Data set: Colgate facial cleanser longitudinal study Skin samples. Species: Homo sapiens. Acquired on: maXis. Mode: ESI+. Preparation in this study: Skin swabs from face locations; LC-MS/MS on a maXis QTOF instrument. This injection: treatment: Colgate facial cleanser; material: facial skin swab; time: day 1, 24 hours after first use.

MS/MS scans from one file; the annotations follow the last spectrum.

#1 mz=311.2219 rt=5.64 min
293.213; 999 C18H29O3+ (loss of H2O)
91.053; 153 C7H7+
311.221; 152 C18H31O4+ precursor
294.225; 133
291.198; 127
133.102; 92 C10H13+
83.085; 82 C6H11+
275.201; 80 C18H27O2+ (loss of 2 H2O)
253.184; 79
309.201; 77
93.069; 71 C7H9+
223.197; 67
197.135; 59
99.116; 58 C7H15+
177.128; 54 C12H17O+
235.168; 52 C15H23O2+ (loss of C3H8O2)
223.165; 51
268.257; 51
85.105; 50
217.122; 50
275.235; 50
211.174; 49
#2 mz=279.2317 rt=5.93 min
279.231; 999 C18H31O2+ precursor
95.087; 134 C7H11+
109.101; 90 C8H13+
123.118; 84 C9H15+
137.133; 83 C10H17+
209.154; 67 C13H21O2+ (loss of C5H10)
261.223; 52 C18H29O+ (loss of H2O)
173.132; 42
223.170; 41 C14H23O2+ (loss of C4H8)
195.138; 38 C12H19O2+ (loss of C6H12)
277.217; 30
177.127; 30 C12H17O+
151.150; 25
110.106; 23
135.118; 23 C10H15+
181.125; 22
243.210; 22 C18H27+ (loss of 2 H2O)
107.086; 21 C8H11+
163.147; 20
165.129; 19 C11H17O+
96.089; 19
121.100; 18
#3 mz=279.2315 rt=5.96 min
279.233; 999 C18H31O2+ precursor
95.086; 170 C7H11+
137.132; 104 C10H17+
109.102; 71 C8H13+
223.170; 69 C14H23O2+ (loss of C4H8)
123.119; 66
181.123; 63 C11H17O2+ (loss of C7H14)
173.135; 49
81.069; 39 C6H9+
243.214; 39
151.147; 36 C11H19+
209.157; 35
195.139; 34 C12H19O2+ (loss of C6H12)
261.223; 34 C18H29O+ (loss of H2O)
177.165; 30 C13H21+
135.122; 24
277.212; 23
205.160; 23 C14H21O+ (loss of C4H10O)
121.107; 22
133.103; 22
237.181; 22
196.138; 21
#4 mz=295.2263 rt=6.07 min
295.227; 999 C18H31O3+ precursor
179.144; 703 C12H19O+
277.215; 563 C18H29O2+ (loss of H2O)
279.231; 200
278.216; 189
105.075; 104
171.117; 89
126.033; 88
153.092; 83 C9H13O2+
185.136; 73
236.183; 71
159.116; 70 C12H15+
231.212; 67 C17H27+ (loss of CH2O2 + H2O)
231.164; 64
81.072; 59
135.118; 58 C10H15+
237.220; 56 C16H29O+ (loss of C2H2O2)
241.155; 56
255.233; 56
249.146; 55
91.052; 53
189.160; 53
#5 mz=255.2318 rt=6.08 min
237.221; 999 C16H29O+ (loss of H2O)
255.231; 731 C16H31O2+ precursor
219.210; 545 C16H27+ (loss of 2 H2O)
238.226; 460
167.142; 272 C11H19O+ (loss of C5H12O)
220.218; 259
97.065; 177 C6H9O+
199.167; 168
121.102; 167 C9H13+
185.153; 158 C11H21O2+ (loss of C5H10)
97.100; 151 C7H13+
163.144; 148
153.131; 146
181.155; 128
137.132; 127 C10H17+
157.129; 118
135.123; 117
149.134; 94
115.073; 90
111.120; 90
139.111; 79 C9H15O+
195.207; 74
#6 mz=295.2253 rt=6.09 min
277.215; 999 C18H29O2+ (loss of H2O)
295.227; 970 C18H31O3+ precursor
179.143; 498 C12H19O+
278.216; 192
275.200; 180
279.237; 159
107.089; 155
121.102; 129 C9H13+
99.083; 104
161.137; 99
172.148; 98
236.169; 97
195.139; 90 C12H19O2+
97.065; 89 C6H9O+
205.165; 86
260.210; 86
207.139; 85 C13H19O2+ (loss of C5H12O)
237.221; 84 C16H29O+ (loss of C2H2O2)
243.212; 79
151.115; 76
109.101; 75 C8H13+
157.124; 75
#7 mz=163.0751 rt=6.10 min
163.076; 999 C10H11O2+ precursor
105.034; 380 C7H5O+ (loss of C3H6O)
106.037; 28
#8 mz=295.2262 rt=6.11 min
277.215; 999 C18H29O2+ (loss of H2O)
295.225; 713 C18H31O3+ precursor
278.219; 406
279.233; 195
179.146; 145
135.118; 137 C10H15+
161.133; 136 C12H17+
180.144; 125
293.205; 109
149.145; 107
153.129; 96
121.102; 93 C9H13+
215.018; 91
189.159; 90
241.190; 90
185.130; 86
83.083; 85
109.101; 82 C8H13+
219.213; 79
147.114; 77
141.095; 70
107.085; 69 C8H11+
#9 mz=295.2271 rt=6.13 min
277.217; 999 C18H29O2+ (loss of H2O)
295.229; 226 C18H31O3+ precursor
179.141; 178
278.218; 123
99.081; 82 C6H11O+
207.138; 65 C13H19O2+ (loss of C5H12O)
119.085; 48 C9H11+
#10 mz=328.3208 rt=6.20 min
310.311; 999 C20H40NO+ (loss of H2O)
328.321; 766 C20H42NO2+ precursor
311.314; 159
292.300; 120 C20H38N+ (loss of 2 H2O)
106.050; 99
117.052; 67
270.254; 49
187.131; 44
211.135; 44
#11 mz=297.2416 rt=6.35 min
279.231; 999 C18H31O2+ (loss of H2O)
297.242; 420 C18H33O3+ precursor
280.238; 277
95.091; 195
277.214; 164
119.090; 163
257.247; 160
169.127; 153
237.222; 151 C16H29O+ (loss of C2H4O2)
261.220; 134 C18H29O+ (loss of 2 H2O)
151.077; 127
203.176; 114
91.051; 105
99.085; 103
137.132; 98 C10H17+
110.104; 93
167.145; 93
186.222; 92
253.247; 92
161.131; 89
226.094; 89
295.211; 87
#12 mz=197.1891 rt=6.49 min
197.191; 999 C13H25O+ precursor
97.101; 571 C7H13+
109.104; 462
179.180; 441 C13H23+ (loss of H2O)
123.118; 394 C9H15+ (loss of C4H10O)
180.189; 392
95.086; 265 C7H11+
81.069; 228 C6H9+
#13 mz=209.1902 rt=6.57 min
209.190; 999 C14H25O+ precursor
191.179; 304 C14H23+ (loss of H2O)
107.087; 98 C8H11+
192.184; 95
135.117; 73 C10H15+ (loss of C4H10O)
121.102; 64 C9H13+ (loss of C5H12O)
109.104; 58
95.086; 45 C7H11+
93.072; 41
97.102; 34 C7H13+
97.065; 30 C6H9O+
137.137; 25
110.105; 20
126.096; 20
179.177; 19
167.144; 18 C11H19O+ (loss of C3H6)
101.095; 18 C6H13O+
136.118; 15
189.984; 15
163.145; 13
#14 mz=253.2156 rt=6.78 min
235.205; 999 C16H27O+ (loss of H2O)
217.197; 441 C16H25+ (loss of 2 H2O)
97.100; 339 C7H13+
253.218; 259 C16H29O2+ precursor
175.149; 212 C13H19+ (loss of C3H10O2)
125.131; 191
169.126; 181
191.177; 153
133.098; 152
111.117; 124 C8H15+
236.212; 120
165.126; 108
109.101; 92 C8H13+
218.195; 76
151.148; 75 C11H19+
135.122; 71
112.118; 69
139.115; 64
156.076; 63
177.171; 61
179.139; 60
97.066; 58 C6H9O+
#15 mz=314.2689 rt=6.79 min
314.269; 999 C18H36NO3+ precursor
239.238; 865 C16H31O+ (loss of C2H5NO2)
76.040; 516 C2H6NO2+
149.061; 212
95.086; 188 C7H11+
109.103; 88 C8H13+
85.104; 84
312.263; 71
240.240; 70
123.120; 70
77.045; 53
91.035; 50
179.175; 45
221.194; 45
111.044; 41 C6H7O2+
163.022; 41
83.086; 41 C6H11+
185.128; 41
222.226; 41
97.102; 38 C7H13+
223.242; 37 C16H31+ (loss of C2H5NO3)
201.161; 37
#16 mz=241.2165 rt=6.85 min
241.215; 999 C15H29O2+ precursor
223.206; 899 C15H27O+ (loss of H2O)
205.195; 776 C15H25+ (loss of 2 H2O)
125.097; 200 C8H13O+
224.210; 187
171.139; 148 C10H19O2+ (loss of C5H10)
139.113; 142 C9H15O+
135.118; 141
95.087; 137 C7H11+
149.133; 136
153.128; 123 C10H17O+ (loss of C5H12O)
181.157; 122
167.142; 122
157.124; 118
111.083; 114
129.091; 109 C7H13O2+
115.076; 96 C6H11O2+
109.102; 95 C8H13+
123.119; 83
206.197; 82
199.166; 80
121.102; 67 C9H13+
#17 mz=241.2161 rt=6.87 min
223.207; 999 C15H27O+ (loss of H2O)
205.195; 625 C15H25+ (loss of 2 H2O)
241.217; 539 C15H29O2+ precursor
224.211; 120
157.123; 118 C9H17O2+ (loss of C6H12)
139.114; 108
149.133; 108
153.130; 103
129.090; 92 C7H13O2+
206.200; 92
97.065; 88 C6H9O+
109.102; 88 C8H13+
95.086; 86 C7H11+
123.118; 86 C9H15+
135.117; 73
185.155; 70 C11H21O2+ (loss of C4H8)
171.139; 68 C10H19O2+ (loss of C5H10)
167.141; 65
163.147; 61 C12H19+ (loss of C3H10O2)
115.077; 54 C6H11O2+
125.095; 50 C8H13O+
143.106; 49 C8H15O2+ (loss of C7H14)
#18 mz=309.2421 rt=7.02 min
309.242; 999 C19H33O3+ precursor
277.217; 897 C18H29O2+ (loss of CH4O)
307.224; 300
179.145; 199
95.086; 158 C7H11+
307.273; 149
278.217; 143
151.108; 122
163.110; 111
99.081; 106 C6H11O+
165.128; 105 C11H17O+
135.118; 99 C10H15+
161.136; 96
259.205; 84 C18H27O+ (loss of CH6O2)
91.056; 83
203.124; 82
221.150; 80
263.197; 72
83.081; 66
180.146; 66
175.150; 64 C13H19+
123.114; 63
#19 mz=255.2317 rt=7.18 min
237.221; 999 C16H29O+ (loss of H2O)
219.211; 581 C16H27+ (loss of 2 H2O)
255.232; 523 C16H31O2+ precursor
238.225; 190
163.149; 143
185.154; 138 C11H21O2+ (loss of C5H10)
167.143; 124 C11H19O+ (loss of C5H12O)
199.168; 120 C12H23O2+ (loss of C4H8)
129.093; 112
135.118; 108 C10H15+
97.102; 105 C7H13+
181.159; 104 C12H21O+ (loss of C4H10O)
109.102; 103 C8H13+
149.132; 103
139.111; 99 C9H15O+
143.108; 88
171.139; 85 C10H19O2+ (loss of C6H12)
153.128; 79 C10H17O+
111.081; 72 C7H11O+
157.121; 69 C9H17O2+ (loss of C7H14)
95.087; 69
137.134; 68 C10H17+
#20 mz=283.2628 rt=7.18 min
283.262; 999 C18H35O2+ precursor
237.220; 428 C16H29O+ (loss of C2H6O)
219.210; 205 C16H27+ (loss of C2H8O2)
243.234; 114 C15H31O2+ (loss of C3H4)
109.103; 91
97.101; 88 C7H13+
247.239; 82
238.223; 72
265.251; 69 C18H33O+ (loss of H2O)
121.098; 59
111.114; 57
177.161; 54
101.061; 53 C5H9O2+
107.087; 50
125.094; 50
95.085; 48 C7H11+
171.137; 44 C10H19O2+
251.231; 44
139.151; 42
195.212; 42 C14H27+ (loss of C4H8O2)
167.140; 39
225.218; 38
#21 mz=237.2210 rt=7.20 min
237.220; 999 C16H29O+ precursor
219.211; 222 C16H27+ (loss of H2O)
135.116; 43 C10H15+
220.214; 39
121.099; 36
97.099; 35
109.101; 35 C8H13+
137.134; 34 C10H17+
107.088; 29
153.128; 19 C10H17O+ (loss of C6H12)
163.150; 19 C12H19+ (loss of C4H10O)
149.134; 19 C11H17+ (loss of C5H12O)
95.085; 18 C7H11+
125.132; 16 C9H17+
123.117; 13 C9H15+
167.181; 12 C12H23+ (loss of C4H6O)
115.110; 12
125.095; 12
111.117; 11 C8H15+
152.146; 11
179.175; 10
220.054; 10
#22 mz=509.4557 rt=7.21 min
255.233; 999 C16H31O2+
237.222; 777 C16H29O+
219.212; 411 C16H27+
256.237; 265
238.225; 165
427.342; 78
149.131; 68
157.122; 66 C9H17O2+
199.169; 65 C12H23O2+
109.101; 54 C8H13+
507.345; 53
163.149; 51 C12H19+
220.214; 50
167.141; 45
213.185; 41 C13H25O2+
#23 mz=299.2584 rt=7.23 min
271.228; 999 C16H31O3+ (loss of C2H4)
283.262; 591
237.220; 545 C16H29O+ (loss of C2H6O2)
299.258; 442 C18H35O3+ precursor
219.211; 241 C16H27+ (loss of C2H8O3)
272.231; 172
253.218; 134 C16H29O2+ (loss of C2H6O)
121.101; 129 C9H13+
95.085; 127 C7H11+
135.119; 125
256.234; 125
109.101; 117 C8H13+
181.155; 108
97.102; 105 C7H13+
247.245; 105
238.222; 80
163.146; 78
267.232; 78 C17H31O2+ (loss of CH4O)
211.166; 76
217.196; 76 C16H25+ (loss of C2H10O3)
265.252; 74
235.206; 73 C16H27O+ (loss of C2H8O2)
#24 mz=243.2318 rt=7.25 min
243.232; 999 C15H31O2+ precursor
95.085; 116 C7H11+
101.059; 105 C5H9O2+
97.102; 46 C7H13+
117.092; 39 C6H13O2+
96.092; 32
103.073; 29
125.096; 27 C8H13O+
205.192; 24
226.181; 24
223.209; 23
225.219; 22
228.204; 20
227.204; 19
83.051; 19
111.120; 19
113.098; 17
159.146; 17
115.072; 16
83.089; 15
137.127; 15
127.153; 15
#25 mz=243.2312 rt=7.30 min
243.231; 999 C15H31O2+ precursor
103.076; 141 C5H11O2+
97.065; 101 C6H9O+
85.102; 82 C6H13+
109.101; 79 C8H13+
117.095; 64
111.082; 54
121.104; 46
95.086; 42 C7H11+
145.120; 41
173.151; 39
125.129; 37
159.131; 35
101.060; 33 C5H9O2+
201.200; 24
217.143; 23
135.118; 22
203.046; 17

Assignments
1 (311.2219): Likely formula C18H30O4 ([M+H]+, ion C18H31O4+). (p = 0.96)
2 (279.2317): The ion is C18H31O2+. (p = 1.00)
3 (279.2315): The ion is C18H31O2+.
4 (295.2263): Likely formula C18H30O3 ([M+H]+, ion C18H31O3+).
5 (255.2318): The ion is C16H31O2+.
6 (295.2253): The ion is C18H31O3+.
7 (163.0751): The ion is C10H11O2+. May be an in-source fragment. (p = 1.00)
8 (295.2262): Likely formula C18H30O3 ([M+H]+, ion C18H31O3+). (p = 0.90)
9 (295.2271): Likely formula C18H30O3 ([M+H]+, ion C18H31O3+).
10 (328.3208): The ion is C20H42NO2+.
11 (297.2416): The ion is C18H33O3+. (p = 0.97)
12 (197.1891): The ion is C13H25O+.
13 (209.1902): The ion is C14H25O+. Class: Fatty Acyls. (p = 1.00)
14 (253.2156): The ion is C16H29O2+. (p = 0.99)
15 (314.2689): [M+H]+ of C18H35NO3: N-palmitoylglycine, CCCCCCCCCCCCCCCC(=O)NCC(=O)O, or an isomer much like it. Class: Carboxylic acids and derivatives. (p = 0.94).
Structure candidates for C18H35NO3 [M+H]+, most likely first: N-palmitoylglycine, CCCCCCCCCCCCCCCC(=O)NCC(=O)O (0.94); not listed (0.06)
16 (241.2165): Likely formula C15H28O2 ([M+H]+, ion C15H29O2+). (p = 0.93)
17 (241.2161): Likely formula C15H28O2 ([M+H]+, ion C15H29O2+).
18 (309.2421): The ion is C19H33O3+. (p = 0.95)
19 (255.2317): The ion is C16H31O2+.
20 (283.2628): The ion is C18H35O2+. (p = 1.00)
21 (237.2210): The ion is C16H29O+.
22 (509.4557): The ion is C32H61O4+. (p = 1.00)
23 (299.2584): The ion is C18H35O3+.
24 (243.2318): The ion is C15H31O2+. (p = 0.99).
Structure candidates for C15H30O2 [M+H]+, most likely first: Methyl tetradecanoate, CCCCCCCCCCCCCC(=O)OC (0.24); methyl 7,11-dimethyldodecanoate, COC(=O)CCCCCC(C)CCCC(C)C (0.06); 2,12-dimethyltridecanoic acid, CC(C)CCCCCCCCCC(C)C(=O)O (0.05); not listed (0.65)
25 (243.2312): Likely formula C15H30O2 ([M+H]+, ion C15H31O2+). Class: Fatty Acyls.
Structure candidates for C15H30O2 [M+H]+, most likely first: Methyl tetradecanoate, CCCCCCCCCCCCCC(=O)OC (0.38); Tridecyl acetate, CCCCCCCCCCCCCOC(C)=O (0.03); not listed (0.59)
